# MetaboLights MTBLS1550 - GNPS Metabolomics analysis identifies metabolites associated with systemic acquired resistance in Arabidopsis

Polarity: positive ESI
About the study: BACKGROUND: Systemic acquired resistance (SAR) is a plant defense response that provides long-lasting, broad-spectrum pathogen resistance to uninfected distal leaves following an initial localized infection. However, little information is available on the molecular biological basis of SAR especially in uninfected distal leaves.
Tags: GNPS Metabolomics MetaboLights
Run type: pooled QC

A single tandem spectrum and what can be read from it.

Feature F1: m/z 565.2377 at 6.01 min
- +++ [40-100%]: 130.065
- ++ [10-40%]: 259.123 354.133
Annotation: No annotation.
